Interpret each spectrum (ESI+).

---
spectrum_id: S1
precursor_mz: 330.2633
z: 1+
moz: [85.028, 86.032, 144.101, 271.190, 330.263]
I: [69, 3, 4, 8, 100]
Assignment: Composition C18H36NO4+; not identified further. Likely class: Fatty Acyls. Confidence 1.00. It comes off at 473 s.
Fragment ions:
85.028 = C4H5O2+
144.101 = C7H14NO2+ (C11H22O2 lost)
271.190 = C15H27O4+ (C3H9N lost)
330.263 = C18H36NO4+ (precursor)

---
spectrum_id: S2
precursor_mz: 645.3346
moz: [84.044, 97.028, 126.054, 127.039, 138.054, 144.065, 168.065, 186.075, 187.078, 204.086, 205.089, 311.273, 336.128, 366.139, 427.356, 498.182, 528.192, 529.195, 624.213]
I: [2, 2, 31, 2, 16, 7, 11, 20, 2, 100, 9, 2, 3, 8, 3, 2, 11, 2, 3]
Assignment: No annotation. It comes off at 476 s.

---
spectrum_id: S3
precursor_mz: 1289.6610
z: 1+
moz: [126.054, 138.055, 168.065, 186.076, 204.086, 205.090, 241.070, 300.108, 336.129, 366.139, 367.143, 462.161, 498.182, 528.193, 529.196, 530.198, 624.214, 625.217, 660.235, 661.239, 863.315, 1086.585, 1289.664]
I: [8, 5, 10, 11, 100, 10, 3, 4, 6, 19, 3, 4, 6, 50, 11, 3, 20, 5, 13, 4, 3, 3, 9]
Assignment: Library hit: Sarasinoside A1; C62H100N2O26; [M+H]+; CC(=O)NC1C(OC2COC(OC3CCC4(C)C5=C(CCC4C3(C)C)C3CCC(C(C)CC(=O)C=C(C)C)C3(C)CC5)C(OC3OC(COC4OC(CO)C(O)C(O)C4OC4OC(CO)C(O)C(O)C4O)C(O)C(O)C3NC(C)=O)C2O)OC(CO)C(O)C1O. No standard was run, so an isomer is possible. Belongs to Lipids and lipid-like molecules > Prenol lipids. It comes off at 478 s.
Fragment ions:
138.055 = C7H8NO2+
168.065 = C8H10NO3+
186.076 = C8H12NO4+
204.086 = C8H14NO5+
241.070 = C11H13O6+
300.108 = C13H18NO7+
336.129 = C13H22NO9+
366.139 = C14H24NO10+
462.161 = C19H28NO12+
1086.585 = C54H88NO21+
1289.664 = C62H101N2O26+ (precursor)

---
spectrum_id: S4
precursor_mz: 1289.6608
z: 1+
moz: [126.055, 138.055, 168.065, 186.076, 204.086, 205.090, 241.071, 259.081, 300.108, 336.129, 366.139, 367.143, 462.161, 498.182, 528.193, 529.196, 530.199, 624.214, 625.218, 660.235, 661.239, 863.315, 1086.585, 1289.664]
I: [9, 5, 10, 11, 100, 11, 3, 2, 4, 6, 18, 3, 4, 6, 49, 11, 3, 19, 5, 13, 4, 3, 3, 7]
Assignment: C62H100N2O26, seen as [M+H]+. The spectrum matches Sarasinoside A1, CC(=O)NC1C(OC2COC(OC3CCC4(C)C5=C(CCC4C3(C)C)C3CCC(C(C)CC(=O)C=C(C)C)C3(C)CC5)C(OC3OC(COC4OC(CO)C(O)C(O)C4OC4OC(CO)C(O)C(O)C4O)C(O)C(O)C3NC(C)=O)C2O)OC(CO)C(O)C1O (MSI level 2). Regioisomers cannot be ruled out by MS2. Class: Lipids and lipid-like molecules / Prenol lipids. It comes off at 479 s.
Fragment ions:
138.055 = C7H8NO2+
168.065 = C8H10NO3+
186.076 = C8H12NO4+
204.086 = C8H14NO5+
241.071 = C11H13O6+
259.081 = C11H15O7+
300.108 = C13H18NO7+
336.129 = C13H22NO9+
366.139 = C14H24NO10+
462.161 = C19H28NO12+
1086.585 = C54H88NO21+
1289.664 = C62H101N2O26+ (precursor)

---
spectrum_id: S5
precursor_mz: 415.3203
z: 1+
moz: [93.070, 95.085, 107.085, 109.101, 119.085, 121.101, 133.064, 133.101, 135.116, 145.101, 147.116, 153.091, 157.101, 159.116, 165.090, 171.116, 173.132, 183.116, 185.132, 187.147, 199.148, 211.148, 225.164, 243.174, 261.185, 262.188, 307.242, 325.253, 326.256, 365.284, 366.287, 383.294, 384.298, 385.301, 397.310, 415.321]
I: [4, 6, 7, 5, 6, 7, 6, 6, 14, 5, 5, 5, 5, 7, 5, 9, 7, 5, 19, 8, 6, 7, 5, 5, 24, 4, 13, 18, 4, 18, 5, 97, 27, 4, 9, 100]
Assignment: Composition C27H43O3+; not identified further. Confidence 1.00. It comes off at 480 s.
Fragment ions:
93.070 = C7H9+
95.085 = C7H11+
107.085 = C8H11+
109.101 = C8H13+
119.085 = C9H11+
121.101 = C9H13+
133.064 = C9H9O+
133.101 = C10H13+
135.116 = C10H15+
145.101 = C11H13+
147.116 = C11H15+
153.091 = C9H13O2+
157.101 = C12H13+
159.116 = C12H15+
165.090 = C10H13O2+
171.116 = C13H15+
173.132 = C13H17+
183.116 = C14H15+
185.132 = C14H17+
187.147 = C14H19+
199.148 = C15H19+
211.148 = C16H19+
225.164 = C17H21+ (C10H22O3 lost)
243.174 = C17H23O+ (C10H20O2 lost)
261.185 = C17H25O2+ (C10H18O lost)
325.253 = C23H33O+ (C4H10O2 lost)
365.284 = C26H37O+ (CH6O2 lost)
383.294 = C26H39O2+ (CH4O lost)
397.310 = C27H41O2+ (H2O lost)
415.321 = C27H43O3+ (precursor)

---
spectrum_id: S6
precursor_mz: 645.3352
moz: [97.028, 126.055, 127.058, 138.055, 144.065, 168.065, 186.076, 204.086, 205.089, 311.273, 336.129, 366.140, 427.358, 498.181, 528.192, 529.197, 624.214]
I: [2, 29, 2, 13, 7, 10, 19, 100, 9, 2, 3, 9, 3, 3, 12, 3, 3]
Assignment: No annotation. It comes off at 480 s.

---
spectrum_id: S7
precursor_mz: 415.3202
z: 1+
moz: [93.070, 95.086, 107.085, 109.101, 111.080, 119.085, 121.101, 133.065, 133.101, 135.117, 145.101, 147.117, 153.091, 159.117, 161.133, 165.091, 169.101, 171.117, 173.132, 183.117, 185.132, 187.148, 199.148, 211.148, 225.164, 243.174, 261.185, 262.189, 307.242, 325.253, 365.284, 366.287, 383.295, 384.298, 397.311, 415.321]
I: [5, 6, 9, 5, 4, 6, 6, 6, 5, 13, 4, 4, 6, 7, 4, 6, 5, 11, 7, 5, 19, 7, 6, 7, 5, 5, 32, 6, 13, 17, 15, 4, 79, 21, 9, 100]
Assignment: Composition C27H43O3+; not identified further. Confidence 1.00. It comes off at 481 s.
Fragment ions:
93.070 = C7H9+
95.086 = C7H11+
107.085 = C8H11+
109.101 = C8H13+
111.080 = C7H11O+
119.085 = C9H11+
121.101 = C9H13+
133.065 = C9H9O+
133.101 = C10H13+
135.117 = C10H15+
145.101 = C11H13+
147.117 = C11H15+
153.091 = C9H13O2+
159.117 = C12H15+
161.133 = C12H17+
165.091 = C10H13O2+
169.101 = C13H13+
171.117 = C13H15+
173.132 = C13H17+
183.117 = C14H15+
185.132 = C14H17+
187.148 = C14H19+
199.148 = C15H19+
211.148 = C16H19+
225.164 = C17H21+ (C10H22O3 lost)
243.174 = C17H23O+ (C10H20O2 lost)
261.185 = C17H25O2+ (C10H18O lost)
325.253 = C23H33O+ (C4H10O2 lost)
365.284 = C26H37O+ (CH6O2 lost)
383.295 = C26H39O2+ (CH4O lost)
397.311 = C27H41O2+ (H2O lost)
415.321 = C27H43O3+ (precursor)

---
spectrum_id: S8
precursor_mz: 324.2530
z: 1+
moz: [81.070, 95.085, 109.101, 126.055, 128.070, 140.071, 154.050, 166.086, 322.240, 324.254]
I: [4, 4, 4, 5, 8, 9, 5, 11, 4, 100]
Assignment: Likely formula C19H33NO3 ([M+H]+, ion C19H34NO3+). Likely class: Pyrrolidines. Confidence 0.99. It comes off at 488 s.
Chance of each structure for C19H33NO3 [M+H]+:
Melophlin O, CCC(C)CCCCCCCCC(O)=C1C(=O)C(C)N(C)C1=O: 15%
Melophlin N, CC(C)CCCCCCCCCC(O)=C1C(=O)C(C)N(C)C1=O: 12%
Melophlin C, CCCCCCCC(C)CCCC(O)=C1C(=O)C(C)N(C)C1=O: 9%
melophlin B, CCCCCCCCC(C)CCC(O)=C1C(=O)C(C)N(C)C1=O: 6%
none of these: 58%
Fragment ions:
81.070 = C6H9+
95.085 = C7H11+
109.101 = C8H13+
128.070 = C6H10NO2+ (C13H24O lost)
140.071 = C7H10NO2+ (C12H24O lost)
154.050 = C7H8NO3+ (C12H26 lost)
166.086 = C9H12NO2+ (C10H22O lost)
324.254 = C19H34NO3+ (precursor)

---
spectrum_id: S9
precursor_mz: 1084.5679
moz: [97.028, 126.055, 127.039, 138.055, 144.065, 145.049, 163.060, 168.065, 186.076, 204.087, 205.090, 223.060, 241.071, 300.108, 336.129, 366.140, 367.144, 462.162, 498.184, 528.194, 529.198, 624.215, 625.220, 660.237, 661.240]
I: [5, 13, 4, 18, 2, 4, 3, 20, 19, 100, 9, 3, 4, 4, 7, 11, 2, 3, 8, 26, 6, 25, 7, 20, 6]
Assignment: Unknown. It comes off at 489 s.

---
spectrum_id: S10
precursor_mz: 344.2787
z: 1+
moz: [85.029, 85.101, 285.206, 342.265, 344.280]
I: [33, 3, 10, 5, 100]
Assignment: Composition C19H38NO4+; not identified further. Likely class: Fatty Acyls. Confidence 1.00. It comes off at 490 s.
Fragment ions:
85.029 = C4H5O2+
85.101 = C6H13+
285.206 = C16H29O4+ (C3H9N lost)
344.280 = C19H38NO4+ (precursor)

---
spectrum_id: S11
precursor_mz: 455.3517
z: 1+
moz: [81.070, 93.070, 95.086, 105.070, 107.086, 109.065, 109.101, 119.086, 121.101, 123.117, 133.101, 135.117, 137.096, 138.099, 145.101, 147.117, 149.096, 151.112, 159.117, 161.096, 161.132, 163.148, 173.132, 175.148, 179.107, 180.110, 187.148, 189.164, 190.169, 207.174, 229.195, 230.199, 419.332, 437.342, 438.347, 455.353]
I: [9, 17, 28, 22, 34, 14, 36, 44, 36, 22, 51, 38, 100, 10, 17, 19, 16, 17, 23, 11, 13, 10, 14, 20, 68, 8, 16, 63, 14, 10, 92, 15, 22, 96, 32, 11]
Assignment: Composition C30H47O3+; not identified further. Likely class: Prenol lipids. Confidence 1.00. It comes off at 492 s.
Fragment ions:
81.070 = C6H9+
93.070 = C7H9+
95.086 = C7H11+
105.070 = C8H9+
107.086 = C8H11+
109.065 = C7H9O+
109.101 = C8H13+
119.086 = C9H11+
121.101 = C9H13+
123.117 = C9H15+
133.101 = C10H13+
135.117 = C10H15+
137.096 = C9H13O+
145.101 = C11H13+
147.117 = C11H15+
149.096 = C10H13O+
151.112 = C10H15O+
159.117 = C12H15+
161.096 = C11H13O+
161.132 = C12H17+
163.148 = C12H19+
173.132 = C13H17+
175.148 = C13H19+
179.107 = C11H15O2+
187.148 = C14H19+
189.164 = C14H21+
207.174 = C14H23O+
229.195 = C17H25+
419.332 = C30H43O+ (2 H2O lost)
437.342 = C30H45O2+ (H2O lost)
455.353 = C30H47O3+ (precursor)

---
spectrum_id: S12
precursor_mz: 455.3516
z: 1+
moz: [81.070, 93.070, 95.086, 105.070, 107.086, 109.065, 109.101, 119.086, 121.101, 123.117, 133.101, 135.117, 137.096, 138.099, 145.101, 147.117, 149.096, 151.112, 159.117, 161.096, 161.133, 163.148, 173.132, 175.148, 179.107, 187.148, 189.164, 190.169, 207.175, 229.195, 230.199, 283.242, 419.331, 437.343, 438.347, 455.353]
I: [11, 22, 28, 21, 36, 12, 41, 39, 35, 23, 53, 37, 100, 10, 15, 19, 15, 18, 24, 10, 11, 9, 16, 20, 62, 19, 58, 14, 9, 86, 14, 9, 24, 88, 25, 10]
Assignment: Composition C30H47O3+; not identified further. Likely class: Prenol lipids. Confidence 1.00. It comes off at 493 s.
Fragment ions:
81.070 = C6H9+
93.070 = C7H9+
95.086 = C7H11+
105.070 = C8H9+
107.086 = C8H11+
109.065 = C7H9O+
109.101 = C8H13+
119.086 = C9H11+
121.101 = C9H13+
123.117 = C9H15+
133.101 = C10H13+
135.117 = C10H15+
137.096 = C9H13O+
145.101 = C11H13+
147.117 = C11H15+
149.096 = C10H13O+
151.112 = C10H15O+
159.117 = C12H15+
161.096 = C11H13O+
161.133 = C12H17+
163.148 = C12H19+
173.132 = C13H17+
175.148 = C13H19+
179.107 = C11H15O2+
187.148 = C14H19+
189.164 = C14H21+
207.175 = C14H23O+
229.195 = C17H25+
283.242 = C21H31+ (C9H16O3 lost)
419.331 = C30H43O+ (2 H2O lost)
437.343 = C30H45O2+ (H2O lost)
455.353 = C30H47O3+ (precursor)

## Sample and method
Organism: Melophlus (sponge)
Method: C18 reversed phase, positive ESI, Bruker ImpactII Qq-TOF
Setting: Guam
Material: frozen sponge tissue
Extract: dichloromethane-methanol (1:1)
Title: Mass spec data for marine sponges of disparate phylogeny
